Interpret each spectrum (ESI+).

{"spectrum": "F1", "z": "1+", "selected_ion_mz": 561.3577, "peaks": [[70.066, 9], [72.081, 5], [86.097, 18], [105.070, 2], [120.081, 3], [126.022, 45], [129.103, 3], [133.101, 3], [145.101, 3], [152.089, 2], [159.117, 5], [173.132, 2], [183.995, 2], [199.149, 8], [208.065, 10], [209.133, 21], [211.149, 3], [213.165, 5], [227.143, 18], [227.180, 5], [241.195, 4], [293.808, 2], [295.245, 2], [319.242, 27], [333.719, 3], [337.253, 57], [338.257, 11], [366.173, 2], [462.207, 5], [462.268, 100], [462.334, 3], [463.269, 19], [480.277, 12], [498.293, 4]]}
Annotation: Likely formula C28H49NO7S ([M+NH4]+, ion C28H53N2O7S+). Class: Steroids and steroid derivatives. Retention time: 4.2 min.
Assigned peaks: m/z 480.277 C26H42NO5S+ loss of C2H11NO2; m/z 462.268 C26H40NO4S+ loss of C2H13NO3; m/z 337.253 C16H37N2O3S+; m/z 319.242 C16H35N2O2S+; m/z 227.180 C17H23+; m/z 227.143 C16H19O+; m/z 213.165 C16H21+; m/z 208.065 C7H14NO4S+; m/z 199.149 C15H19+; m/z 159.117 C12H15+; m/z 126.022 C2H8NO3S+; m/z 86.097 C5H12N+; m/z 72.081 C4H10N+; m/z 70.066 C4H8N+

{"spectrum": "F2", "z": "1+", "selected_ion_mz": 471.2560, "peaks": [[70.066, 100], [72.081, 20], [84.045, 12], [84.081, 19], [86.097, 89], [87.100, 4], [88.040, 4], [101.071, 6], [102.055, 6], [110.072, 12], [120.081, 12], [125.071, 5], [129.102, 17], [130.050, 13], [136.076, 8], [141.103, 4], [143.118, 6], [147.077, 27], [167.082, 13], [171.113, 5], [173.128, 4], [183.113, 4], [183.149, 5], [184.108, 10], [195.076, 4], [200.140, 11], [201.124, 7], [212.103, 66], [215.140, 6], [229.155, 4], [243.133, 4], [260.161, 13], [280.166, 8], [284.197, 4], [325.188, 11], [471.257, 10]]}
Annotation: Likely formula C20H34N6O7 ([M+H]+, ion C20H35N6O7+). Class: Polypeptides. Retention time: 3.0 min.
Assigned peaks: m/z 471.257 C20H35N6O7+ (precursor); m/z 325.188 C15H25N4O4+; m/z 284.197 C14H26N3O3+; m/z 280.166 C14H22N3O3+; m/z 260.161 C11H22N3O4+; m/z 215.140 C10H19N2O3+; m/z 212.103 C9H14N3O3+; m/z 201.124 C9H17N2O3+; m/z 200.140 C9H18N3O2+; m/z 195.076 C9H11N2O3+; m/z 184.108 C8H14N3O2+; m/z 183.149 C10H19N2O+; m/z 171.113 C8H15N2O2+; m/z 167.082 C8H11N2O2+; m/z 147.077 C5H11N2O3+; m/z 143.118 C7H15N2O+; m/z 141.103 C7H13N2O+; m/z 136.076 C8H10NO+; m/z 130.050 C5H8NO3+; m/z 125.071 C6H9N2O+; m/z 120.081 C8H10N+; m/z 110.072 C5H8N3+; m/z 102.055 C4H8NO2+; m/z 101.071 C4H9N2O+; m/z 88.040 C3H6NO2+; m/z 86.097 C5H12N+; m/z 84.081 C5H10N+; m/z 84.045 C4H6NO+; m/z 72.081 C4H10N+; m/z 70.066 C4H8N+
Candidates for C20H34N6O7 [M+H]+, with the chance of each: CCC(C)C(NC(=O)C(CC(N)=O)NC(=O)C1CCCN1)C(=O)NC(CCC(N)=O)C(=O)O (in silico) 0.07; CC(C)CC(NC(=O)C(CC(N)=O)NC(=O)C1CCCN1)C(=O)NC(CCC(N)=O)C(=O)O (in silico) 0.04; none of these 0.89

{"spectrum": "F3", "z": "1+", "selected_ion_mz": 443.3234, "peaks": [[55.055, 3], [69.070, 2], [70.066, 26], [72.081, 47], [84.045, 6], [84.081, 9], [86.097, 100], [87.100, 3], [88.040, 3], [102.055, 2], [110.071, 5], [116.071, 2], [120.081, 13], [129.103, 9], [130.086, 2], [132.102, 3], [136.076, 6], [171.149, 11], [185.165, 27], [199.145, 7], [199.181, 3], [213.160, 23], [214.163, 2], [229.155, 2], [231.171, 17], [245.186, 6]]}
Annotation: Likely formula C22H42N4O5 ([M+H]+, ion C22H43N4O5+). Class: Polypeptides. Retention time: 3.2 min.
Assigned peaks: m/z 245.186 C12H25N2O3+; m/z 231.171 C11H23N2O3+; m/z 213.160 C11H21N2O2+; m/z 199.145 C10H19N2O2+; m/z 185.165 C10H21N2O+; m/z 171.149 C9H19N2O+; m/z 136.076 C8H10NO+; m/z 120.081 C8H10N+; m/z 110.071 C5H8N3+; m/z 86.097 C5H12N+; m/z 84.081 C5H10N+; m/z 84.045 C4H6NO+; m/z 72.081 C4H10N+; m/z 70.066 C4H8N+

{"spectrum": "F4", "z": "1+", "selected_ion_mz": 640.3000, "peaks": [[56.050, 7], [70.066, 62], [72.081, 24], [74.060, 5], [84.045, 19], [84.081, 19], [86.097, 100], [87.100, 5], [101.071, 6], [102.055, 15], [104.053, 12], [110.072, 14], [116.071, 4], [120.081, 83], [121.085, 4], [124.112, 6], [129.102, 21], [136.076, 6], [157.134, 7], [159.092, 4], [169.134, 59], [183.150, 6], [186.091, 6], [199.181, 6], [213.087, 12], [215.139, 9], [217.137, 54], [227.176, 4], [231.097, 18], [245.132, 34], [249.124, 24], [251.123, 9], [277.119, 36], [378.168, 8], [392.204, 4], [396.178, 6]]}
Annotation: Likely formula C29H45N5O9S ([M+H]+, ion C29H46N5O9S+). Retention time: 3.0 min.
Assigned peaks: m/z 392.204 C16H30N3O8+; m/z 277.119 C14H17N2O4+; m/z 249.124 C13H17N2O3+; m/z 231.097 C9H15N2O5+; m/z 227.176 C12H23N2O2+; m/z 217.137 C10H21N2OS+; m/z 215.139 C10H19N2O3+; m/z 213.087 C9H13N2O4+; m/z 199.181 C11H23N2O+; m/z 186.091 C12H12NO+; m/z 183.150 C10H19N2O+; m/z 169.134 C9H17N2O+; m/z 157.134 C8H17N2O+; m/z 136.076 C8H10NO+; m/z 124.112 C8H14N+; m/z 120.081 C8H10N+; m/z 116.071 C5H10NO2+; m/z 110.072 C5H8N3+; m/z 104.053 C4H10NS+; m/z 102.055 C4H8NO2+; m/z 101.071 C4H9N2O+; m/z 86.097 C5H12N+; m/z 84.081 C5H10N+; m/z 84.045 C4H6NO+; m/z 74.060 C3H8NO+; m/z 72.081 C4H10N+; m/z 70.066 C4H8N+; m/z 56.050 C3H6N+

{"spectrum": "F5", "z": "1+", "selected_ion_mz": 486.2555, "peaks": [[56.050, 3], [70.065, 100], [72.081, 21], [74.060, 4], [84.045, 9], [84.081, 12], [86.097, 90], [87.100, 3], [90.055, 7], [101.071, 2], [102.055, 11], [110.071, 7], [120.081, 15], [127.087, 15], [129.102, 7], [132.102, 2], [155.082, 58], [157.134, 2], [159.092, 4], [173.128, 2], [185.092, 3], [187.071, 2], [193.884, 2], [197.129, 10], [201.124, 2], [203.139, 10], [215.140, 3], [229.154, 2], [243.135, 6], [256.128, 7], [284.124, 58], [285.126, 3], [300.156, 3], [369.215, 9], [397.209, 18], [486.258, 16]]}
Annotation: Likely formula C21H35N5O8 ([M+H]+, ion C21H36N5O8+). Class: Polypeptides. Retention time: 3.6 min.
Assigned peaks: m/z 486.258 C21H36N5O8+ (precursor); m/z 397.209 C18H29N4O6+ loss of C3H7NO2; m/z 284.124 C12H18N3O5+; m/z 256.128 C11H18N3O4+; m/z 243.135 C11H19N2O4+; m/z 203.139 C9H19N2O3+; m/z 197.129 C10H17N2O2+; m/z 155.082 C7H11N2O2+; m/z 127.087 C6H11N2O+; m/z 120.081 C8H10N+; m/z 110.071 C5H8N3+; m/z 102.055 C4H8NO2+; m/z 90.055 C3H8NO2+; m/z 86.097 C5H12N+; m/z 84.081 C5H10N+; m/z 84.045 C4H6NO+; m/z 74.060 C3H8NO+; m/z 72.081 C4H10N+; m/z 70.065 C4H8N+
Candidates for C21H35N5O8 [M+H]+, with the chance of each: CCC(C)C(NC(=O)C(CCC(=O)O)NC(=O)CNC(=O)C1CCCN1)C(=O)NC(C)C(=O)O (in silico) 0.07; CC(C)CC(NC(=O)C(CCC(=O)O)NC(=O)CNC(=O)C1CCCN1)C(=O)NC(C)C(=O)O (in silico) 0.03; none of these 0.90

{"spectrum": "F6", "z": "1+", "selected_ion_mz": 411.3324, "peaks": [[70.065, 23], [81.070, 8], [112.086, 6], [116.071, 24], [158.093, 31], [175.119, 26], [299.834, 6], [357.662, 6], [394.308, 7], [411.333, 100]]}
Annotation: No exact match. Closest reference: FA 17:1 amide of arginine ([M+H]+ 425.3486), shifted by -14.0157 (-CH2). So [M+H]+ of C22H42N4O3. The formula is firmer than the structure. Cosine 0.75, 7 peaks. Retention time: 5.6 min.
Assigned peaks: m/z 411.333 C22H43N4O3+ (precursor); m/z 394.308 C22H40N3O3+ loss of NH3; m/z 175.119 C6H15N4O2+; m/z 158.093 C6H12N3O2+; m/z 116.071 C5H10NO2+; m/z 112.086 C5H10N3+; m/z 81.070 C6H9+; m/z 70.065 C4H8N+

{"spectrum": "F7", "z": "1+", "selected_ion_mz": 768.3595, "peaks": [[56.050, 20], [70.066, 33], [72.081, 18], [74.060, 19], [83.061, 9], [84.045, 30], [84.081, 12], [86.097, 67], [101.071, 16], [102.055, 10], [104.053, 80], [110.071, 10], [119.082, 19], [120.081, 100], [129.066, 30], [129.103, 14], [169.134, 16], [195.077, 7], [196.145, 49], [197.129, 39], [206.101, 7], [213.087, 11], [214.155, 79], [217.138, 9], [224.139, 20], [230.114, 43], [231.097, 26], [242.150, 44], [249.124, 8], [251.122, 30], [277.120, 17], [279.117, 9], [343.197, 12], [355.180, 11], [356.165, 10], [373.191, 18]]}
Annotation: Ion formula C34H54N7O11S+; adduct and structure open. Class: Carboxylic acids and derivatives. Retention time: 3.1 min.
Assigned peaks: m/z 251.122 C13H19N2OS+; m/z 249.124 C13H17N2O3+; m/z 242.150 C11H20N3O3+; m/z 231.097 C9H15N2O5+; m/z 230.114 C9H16N3O4+; m/z 224.139 C11H18N3O2+; m/z 217.138 C10H21N2OS+; m/z 214.155 C10H20N3O2+; m/z 213.087 C9H13N2O4+; m/z 197.129 C10H17N2O2+; m/z 196.145 C10H18N3O+; m/z 195.077 C9H11N2O3+; m/z 169.134 C9H17N2O+; m/z 129.066 C5H9N2O2+; m/z 120.081 C8H10N+; m/z 119.082 C4H11N2O2+; m/z 110.071 C5H8N3+; m/z 104.053 C4H10NS+; m/z 102.055 C4H8NO2+; m/z 101.071 C4H9N2O+; m/z 86.097 C5H12N+; m/z 84.081 C5H10N+; m/z 84.045 C4H6NO+; m/z 83.061 C4H7N2+; m/z 74.060 C3H8NO+; m/z 72.081 C4H10N+; m/z 70.066 C4H8N+; m/z 56.050 C3H6N+

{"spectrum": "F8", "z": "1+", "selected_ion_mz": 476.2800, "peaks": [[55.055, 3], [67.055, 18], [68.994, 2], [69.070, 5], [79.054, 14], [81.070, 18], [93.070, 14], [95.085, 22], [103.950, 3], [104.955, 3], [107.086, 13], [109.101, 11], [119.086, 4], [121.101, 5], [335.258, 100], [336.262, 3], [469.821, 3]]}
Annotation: Ion formula C23H43NO7P+; adduct and structure open. Class: Glycerophospholipids. Retention time: 5.6 min.
Assigned peaks: m/z 335.258 C21H35O3+; m/z 121.101 C9H13+; m/z 109.101 C8H13+; m/z 107.086 C8H11+; m/z 95.085 C7H11+; m/z 93.070 C7H9+; m/z 81.070 C6H9+; m/z 79.054 C6H7+; m/z 69.070 C5H9+; m/z 67.055 C5H7+

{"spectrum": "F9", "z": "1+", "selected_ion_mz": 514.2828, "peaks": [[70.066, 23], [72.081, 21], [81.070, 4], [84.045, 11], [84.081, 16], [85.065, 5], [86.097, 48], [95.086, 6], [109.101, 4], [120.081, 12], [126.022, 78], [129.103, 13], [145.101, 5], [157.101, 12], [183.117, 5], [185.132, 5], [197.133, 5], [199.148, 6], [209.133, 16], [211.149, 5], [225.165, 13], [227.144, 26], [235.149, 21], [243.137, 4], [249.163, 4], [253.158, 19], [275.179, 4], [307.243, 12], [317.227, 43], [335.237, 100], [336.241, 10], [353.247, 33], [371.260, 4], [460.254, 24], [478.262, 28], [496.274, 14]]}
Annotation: Likely formula C26H43NO7S ([M+H]+, ion C26H44NO7S+). Class: Steroids and steroid derivatives. Retention time: 3.9 min.
Assigned peaks: m/z 496.274 C26H42NO6S+ loss of H2O; m/z 478.262 C26H40NO5S+ loss of 2 H2O; m/z 371.260 C24H35O3+; m/z 353.247 C24H33O2+; m/z 335.237 C24H31O+; m/z 317.227 C24H29+; m/z 307.243 C23H31+; m/z 253.158 C18H21O+; m/z 243.137 C16H19O2+; m/z 235.149 C18H19+; m/z 227.144 C16H19O+; m/z 225.165 C17H21+; m/z 211.149 C16H19+; m/z 209.133 C16H17+; m/z 199.148 C15H19+; m/z 197.133 C15H17+; m/z 183.117 C14H15+; m/z 157.101 C12H13+; m/z 145.101 C11H13+; m/z 126.022 C2H8NO3S+; m/z 120.081 C8H10N+; m/z 95.086 C7H11+; m/z 86.097 C5H12N+; m/z 85.065 C5H9O+; m/z 84.081 C5H10N+; m/z 84.045 C4H6NO+; m/z 72.081 C4H10N+; m/z 70.066 C4H8N+
Candidates for C26H43NO7S [M+H]+, with the chance of each: 7-oxo-taurodeoxycholate, CC(CCC(=O)NCCS(=O)(=O)O)C1CCC2C3C(=O)CC4CC(O)CCC4(C)C3CC(O)C12C 0.18; CC(CCC(=O)NCCS(=O)(=O)O)C1CCC2C3C(=O)C(O)C4CC(O)CCC4(C)C3CCC12C (in silico) 0.04; CC(CCC(=O)NCCS(=O)(=O)O)C1CC(O)C2=C3CCC4CC(O)CCC4(C)C3CC(O)C21C (in silico) 0.03; none of these 0.75

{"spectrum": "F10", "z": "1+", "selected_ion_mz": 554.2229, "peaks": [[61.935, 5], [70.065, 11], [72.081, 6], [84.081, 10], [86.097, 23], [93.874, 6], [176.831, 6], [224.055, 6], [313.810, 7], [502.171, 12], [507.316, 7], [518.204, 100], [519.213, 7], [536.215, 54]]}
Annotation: Level 4: C26H35NO12 | [M+H]+. Retention time: 4.6 min.
Assigned peaks: m/z 536.215 C26H34NO11+ loss of H2O; m/z 518.204 C26H32NO10+ loss of 2 H2O; m/z 502.171 C25H28NO10+ loss of CH8O2; m/z 224.055 C10H10NO5+; m/z 86.097 C5H12N+; m/z 84.081 C5H10N+; m/z 72.081 C4H10N+; m/z 70.065 C4H8N+

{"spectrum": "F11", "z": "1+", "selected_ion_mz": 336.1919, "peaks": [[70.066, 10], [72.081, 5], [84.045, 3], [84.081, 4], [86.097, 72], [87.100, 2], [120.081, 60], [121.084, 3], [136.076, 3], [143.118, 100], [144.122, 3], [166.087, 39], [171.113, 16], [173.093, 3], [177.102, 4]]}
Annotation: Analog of Glu-Val-Phe (CC(C)C(NC(=O)C(N)CCC(=O)O)C(=O)NC(Cc1ccccc1)C(=O)O); mass difference -58.0055, -C2H2O2. Formula C17H25N3O4, [M+H]+. The scaffold is a hypothesis. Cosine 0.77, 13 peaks. Retention time: 3.0 min.
Assigned peaks: m/z 171.113 C8H15N2O2+; m/z 166.087 C9H12NO2+; m/z 143.118 C7H15N2O+; m/z 136.076 C8H10NO+; m/z 120.081 C8H10N+; m/z 86.097 C5H12N+; m/z 84.081 C5H10N+; m/z 84.045 C4H6NO+; m/z 72.081 C4H10N+; m/z 70.066 C4H8N+

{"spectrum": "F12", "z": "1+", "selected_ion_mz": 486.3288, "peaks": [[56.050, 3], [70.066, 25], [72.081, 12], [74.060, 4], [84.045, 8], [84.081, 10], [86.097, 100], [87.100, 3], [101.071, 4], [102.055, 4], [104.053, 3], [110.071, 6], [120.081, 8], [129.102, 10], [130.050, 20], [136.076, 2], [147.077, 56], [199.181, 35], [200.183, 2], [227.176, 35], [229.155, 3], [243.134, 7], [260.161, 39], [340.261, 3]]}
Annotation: Likely formula C23H43N5O6 ([M+H]+, ion C23H44N5O6+). Retention time: 2.9 min.
Assigned peaks: m/z 260.161 C11H22N3O4+; m/z 243.134 C11H19N2O4+; m/z 227.176 C12H23N2O2+; m/z 199.181 C11H23N2O+; m/z 147.077 C5H11N2O3+; m/z 130.050 C5H8NO3+; m/z 120.081 C8H10N+; m/z 110.071 C5H8N3+; m/z 102.055 C4H8NO2+; m/z 86.097 C5H12N+; m/z 84.081 C5H10N+; m/z 84.045 C4H6NO+; m/z 72.081 C4H10N+; m/z 70.066 C4H8N+

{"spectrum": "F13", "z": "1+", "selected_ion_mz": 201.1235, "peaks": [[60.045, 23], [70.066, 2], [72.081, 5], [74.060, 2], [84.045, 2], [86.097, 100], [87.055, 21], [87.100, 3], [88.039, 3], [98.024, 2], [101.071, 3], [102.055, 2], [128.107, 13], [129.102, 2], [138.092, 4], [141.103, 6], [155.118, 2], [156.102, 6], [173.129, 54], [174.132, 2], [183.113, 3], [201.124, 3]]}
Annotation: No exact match. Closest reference: Ser-Ile, CCC(C)C(NC(=O)C(N)CO)C(=O)O ([M+H]+ 219.1339), shifted by -18.0106 (-H2O). Ion formula C9H17N2O3+. Treat the relationship as a lead only. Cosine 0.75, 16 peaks. Retention time: 2.7 min.
Assigned peaks: m/z 201.124 C9H17N2O3+ (precursor); m/z 183.113 C9H15N2O2+ loss of H2O; m/z 173.129 C8H17N2O2+ loss of CO; m/z 155.118 C8H15N2O+ loss of CH2O2; m/z 128.107 C7H14NO+ loss of C2H3NO2; m/z 102.055 C4H8NO2+ loss of C5H9NO; m/z 88.039 C3H6NO2+; m/z 87.055 C3H7N2O+; m/z 86.097 C5H12N+; m/z 84.045 C4H6NO+; m/z 74.060 C3H8NO+; m/z 72.081 C4H10N+; m/z 70.066 C4H8N+; m/z 60.045 C2H6NO+

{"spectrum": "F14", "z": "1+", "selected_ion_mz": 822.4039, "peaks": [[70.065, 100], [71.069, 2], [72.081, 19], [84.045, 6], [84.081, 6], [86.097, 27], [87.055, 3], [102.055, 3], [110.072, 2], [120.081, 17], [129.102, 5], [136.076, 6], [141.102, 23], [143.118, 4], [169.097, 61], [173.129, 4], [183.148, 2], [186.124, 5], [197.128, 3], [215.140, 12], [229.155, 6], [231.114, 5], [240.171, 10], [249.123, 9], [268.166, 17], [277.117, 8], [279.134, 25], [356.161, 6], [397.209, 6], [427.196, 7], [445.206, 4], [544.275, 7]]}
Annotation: Likely formula C41H55N7O11 ([M+H]+, ion C41H56N7O11+). Class: Carboxylic acids and derivatives. Retention time: 3.3 min.
Assigned peaks: m/z 397.209 C18H29N4O6+; m/z 279.134 C14H19N2O4+; m/z 268.166 C13H22N3O3+; m/z 249.123 C13H17N2O3+; m/z 240.171 C12H22N3O2+; m/z 231.114 C13H15N2O2+; m/z 229.155 C11H21N2O3+; m/z 215.140 C10H19N2O3+; m/z 186.124 C8H16N3O2+; m/z 169.097 C8H13N2O2+; m/z 143.118 C7H15N2O+; m/z 141.102 C7H13N2O+; m/z 136.076 C8H10NO+; m/z 120.081 C8H10N+; m/z 86.097 C5H12N+; m/z 84.081 C5H10N+; m/z 84.045 C4H6NO+; m/z 72.081 C4H10N+; m/z 70.065 C4H8N+

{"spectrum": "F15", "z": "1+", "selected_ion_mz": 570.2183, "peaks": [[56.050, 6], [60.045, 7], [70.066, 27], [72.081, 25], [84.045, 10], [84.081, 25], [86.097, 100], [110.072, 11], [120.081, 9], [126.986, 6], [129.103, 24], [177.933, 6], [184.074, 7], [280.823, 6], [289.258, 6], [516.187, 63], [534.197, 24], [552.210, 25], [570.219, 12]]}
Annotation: Level 4: C27H30F2N7O3P | [M+H]+. Retention time: 4.2 min.
Assigned peaks: m/z 570.219 C27H31F2N7O3P+ (precursor); m/z 110.072 C5H8N3+; m/z 86.097 C5H12N+; m/z 84.081 C5H10N+; m/z 72.081 C4H10N+; m/z 70.066 C4H8N+; m/z 56.050 C3H6N+

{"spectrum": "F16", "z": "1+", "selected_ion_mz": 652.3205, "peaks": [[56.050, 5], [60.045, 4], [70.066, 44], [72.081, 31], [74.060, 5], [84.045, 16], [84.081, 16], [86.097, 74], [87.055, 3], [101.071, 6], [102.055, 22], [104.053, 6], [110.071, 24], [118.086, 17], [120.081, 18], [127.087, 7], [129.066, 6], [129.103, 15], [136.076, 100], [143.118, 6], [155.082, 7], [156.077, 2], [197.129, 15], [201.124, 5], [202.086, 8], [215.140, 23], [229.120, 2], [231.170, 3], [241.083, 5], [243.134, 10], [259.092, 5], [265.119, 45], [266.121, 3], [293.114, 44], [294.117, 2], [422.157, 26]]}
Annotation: Likely formula C30H45N5O11 ([M+H]+, ion C30H46N5O11+). Retention time: 2.7 min.
Assigned peaks: m/z 422.157 C19H24N3O8+; m/z 293.114 C14H17N2O5+; m/z 265.119 C13H17N2O4+; m/z 259.092 C10H15N2O6+; m/z 243.134 C11H19N2O4+; m/z 241.083 C10H13N2O5+; m/z 215.140 C10H19N2O3+; m/z 202.086 C12H12NO2+; m/z 201.124 C9H17N2O3+; m/z 197.129 C10H17N2O2+; m/z 155.082 C7H11N2O2+; m/z 143.118 C7H15N2O+; m/z 136.076 C8H10NO+; m/z 129.066 C5H9N2O2+; m/z 127.087 C6H11N2O+; m/z 120.081 C8H10N+; m/z 118.086 C5H12NO2+; m/z 110.071 C5H8N3+; m/z 102.055 C4H8NO2+; m/z 101.071 C4H9N2O+; m/z 86.097 C5H12N+; m/z 84.081 C5H10N+; m/z 84.045 C4H6NO+; m/z 74.060 C3H8NO+; m/z 72.081 C4H10N+; m/z 70.066 C4H8N+; m/z 60.045 C2H6NO+; m/z 56.050 C3H6N+

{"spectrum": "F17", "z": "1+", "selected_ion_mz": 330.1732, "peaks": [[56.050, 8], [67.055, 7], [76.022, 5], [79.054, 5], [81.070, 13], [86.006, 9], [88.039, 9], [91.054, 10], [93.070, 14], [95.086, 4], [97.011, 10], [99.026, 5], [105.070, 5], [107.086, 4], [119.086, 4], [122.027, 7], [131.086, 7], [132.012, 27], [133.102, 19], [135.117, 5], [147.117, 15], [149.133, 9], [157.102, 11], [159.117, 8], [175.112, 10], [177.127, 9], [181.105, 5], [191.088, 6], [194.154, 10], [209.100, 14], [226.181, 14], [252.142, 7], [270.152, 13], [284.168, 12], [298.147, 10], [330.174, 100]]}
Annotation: Tentative composition C16H28NO4S+. Retention time: 4.3 min.
Assigned peaks: m/z 330.174 C16H28NO4S+ (precursor); m/z 298.147 C15H24NO3S+ loss of CH4O; m/z 284.168 C15H26NO2S+ loss of CH2O2; m/z 270.152 C14H24NO2S+ loss of C2H4O2; m/z 252.142 C14H22NOS+ loss of C2H6O3; m/z 226.181 C13H24NO2+; m/z 209.100 C12H17OS+; m/z 194.154 C12H20NO+; m/z 181.105 C11H17S+; m/z 177.127 C12H17O+; m/z 175.112 C12H15O+; m/z 159.117 C12H15+; m/z 157.102 C12H13+; m/z 149.133 C11H17+; m/z 147.117 C11H15+; m/z 135.117 C10H15+; m/z 133.102 C10H13+; m/z 132.012 C4H6NO2S+; m/z 131.086 C10H11+; m/z 122.027 C3H8NO2S+; m/z 119.086 C9H11+; m/z 107.086 C8H11+; m/z 105.070 C8H9+; m/z 99.026 C5H7S+; m/z 97.011 C5H5S+; m/z 95.086 C7H11+; m/z 93.070 C7H9+; m/z 91.054 C7H7+; m/z 88.039 C3H6NO2+; m/z 86.006 C3H4NS+; m/z 81.070 C6H9+; m/z 79.054 C6H7+; m/z 76.022 C2H6NS+; m/z 67.055 C5H7+; m/z 56.050 C3H6N+
Candidates for C16H27NO4S [M+H]+, with the chance of each: COC(=O)CCCCCCC=CCCC1NC(C(=O)O)CS1 (in silico) 0.11; none of these 0.89

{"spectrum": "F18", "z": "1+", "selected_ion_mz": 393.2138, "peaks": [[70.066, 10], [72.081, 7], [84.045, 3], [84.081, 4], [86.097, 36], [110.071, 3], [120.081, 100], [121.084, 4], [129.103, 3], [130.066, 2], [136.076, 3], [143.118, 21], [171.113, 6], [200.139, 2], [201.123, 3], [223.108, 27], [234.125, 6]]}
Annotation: Likely formula C19H28N4O5 ([M+H]+, ion C19H29N4O5+). Class: Polypeptides. Retention time: 2.9 min.
Assigned peaks: m/z 234.125 C12H16N3O2+; m/z 223.108 C11H15N2O3+; m/z 171.113 C8H15N2O2+; m/z 143.118 C7H15N2O+; m/z 120.081 C8H10N+; m/z 86.097 C5H12N+; m/z 84.081 C5H10N+; m/z 72.081 C4H10N+; m/z 70.066 C4H8N+

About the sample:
Species: Mus musculus
Acquired on: Q Exactive
Method: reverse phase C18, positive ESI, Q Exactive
Extract: methanol-water (1:1)
Project: ABX 3D Mouse Plates 1-16
Tags: 3DMouse
